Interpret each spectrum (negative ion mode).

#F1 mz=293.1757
71.014, 7 C3H3O2-; 78.959, 6; 192.116, 4; 193.160, 19 C13H21O-;
220.147, 26 C14H20O2-•; 221.155, 86 C14H21O2- (C3H4O2 lost); 236.105, 100 C13H16O4-•; 249.186, 9;
293.175, 38 C17H25O4- precursor
ID: 6-Gingerol, C17H26O4, [M-H]-, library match (level 2). SMILES CCCCCC(O)CC(=O)CCc1ccc(O)c(OC)c1 No standard was run, so an isomer is possible.

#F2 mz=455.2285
57.035, 2 C3H5O-; 59.014, 7 C2H3O2-; 71.014, 8 C3H3O2-; 72.993, 3 C2HO3-;
75.009, 13 C2H3O3-; 85.030, 10 C4H5O2-; 87.009, 4 C3H3O3-; 89.025, 1 C3H5O3-;
95.014, 2 C5H3O2-; 99.009, 2 C4H3O3-; 113.025, 18 C5H5O3-; 115.004, 1 C4H3O4-;
157.015, 3 C6H5O5-; 175.025, 3 C6H7O6-; 279.197, 12 C17H27O3-; 393.228, 2 C22H33O6- (CH2O3 lost);
437.219, 2 C23H33O8- (H2O lost); 455.229, 100 C23H35O9- precursor
ID: C23H35O9-; most likely C23H36O9 as [M-H]-. No structure assigned. (p = 0.96).

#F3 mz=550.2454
96.960, 10 HO4S-; 141.017, 1 C4H6NaO4-; 249.223, 1 C17H29O-; 293.212, 2 C18H29O3-;
325.239, 1 C19H33O4-; 374.201, 1 C18H32NO5S-; 430.295, 1 C24H41NNaO4-; 550.246, 100 C26H41NNaO8S- precursor
ID: C26H41NNaO8S-; most likely C26H43NO8S as [M+Na-2H]-. No structure assigned. Class: Steroids and steroid derivatives. Another ion of the same compound would help confirm this. (p = 0.91).

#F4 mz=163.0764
91.055, 2; 93.071, 100 C7H9- (C3H2O2 lost); 119.087, 43 C9H11- (CO2 lost); 163.077, 47 C10H11O2- precursor
ID: C10H11O2-; most likely C10H12O2 as [M-H]-. No structure assigned. (p = 0.95).

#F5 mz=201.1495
59.014, 100 C2H3O2-; 118.970, 4; 158.893, 5; 159.894, 2;
201.150, 48 C11H21O3- precursor
ID: C11H21O3-; most likely C11H22O3 as [M-H]-. No structure assigned. (p = 0.98).
Possible structures for C11H22O3 [M-H]- (probability): 3S-hydroxy-undecanoic acid, CCCCCCCCC(O)CC(=O)O 0.12; other 0.88

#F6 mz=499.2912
57.035, 1 C3H5O-; 59.014, 4 C2H3O2-; 67.938, 1; 71.014, 5 C3H3O2-;
72.993, 2 C2HO3-; 75.009, 13 C2H3O3-; 85.030, 8 C4H5O2-; 87.009, 3 C3H3O3-;
113.024, 8 C5H5O3-; 115.004, 1 C4H3O4-; 157.014, 1 C6H5O5-; 171.027, 1;
334.903, 1; 334.976, 3; 417.265, 3 C25H37O5- (CH6O4 lost); 439.246, 1;
481.280, 2 C26H41O8- (H2O lost); 499.291, 100 C26H43O9- precursor
ID: C26H43O9-; most likely C26H44O9 as [M-H]-. No structure assigned. (p = 0.83).

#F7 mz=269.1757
57.035, 1; 59.014, 1; 79.957, 2; 141.129, 1 C9H17O-;
182.988, 1; 187.134, 22 C10H19O3- (C5H6O lost); 189.056, 3; 189.092, 3 C12H13O2- (C3H12O2 lost);
198.999, 1; 207.175, 18 C14H23O- (CH2O3 lost); 209.002, 1; 225.186, 3 C14H25O2- (CO2 lost);
228.989, 13; 236.871, 1; 240.990, 1; 248.996, 15;
251.165, 28 C15H23O3- (H2O lost); 269.176, 100 C15H25O4- precursor
ID: C15H25O4-; most likely C15H26O4 as [M-H]-. No structure assigned. (p = 0.91).

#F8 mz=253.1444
79.957, 1; 89.024, 1 C3H5O3-; 109.066, 1 C7H9O-; 115.077, 7 C6H11O2-;
166.993, 1; 171.028, 1; 171.103, 1 C9H15O3- (C5H6O lost); 173.061, 3 C11H9O2- (C3H12O2 lost);
179.144, 13 C12H19O- (C2H2O3 lost); 191.144, 13 C13H19O- (CH2O3 lost); 204.989, 1; 207.139, 1 C13H19O2- (CH2O2 lost);
209.155, 3 C13H21O2- (CO2 lost); 210.959, 1; 223.134, 3 C13H19O3- (CH2O lost); 232.984, 3;
233.003, 1; 253.145, 100 C14H21O4- precursor
ID: The ion is C14H21O4-. (p = 1.00).
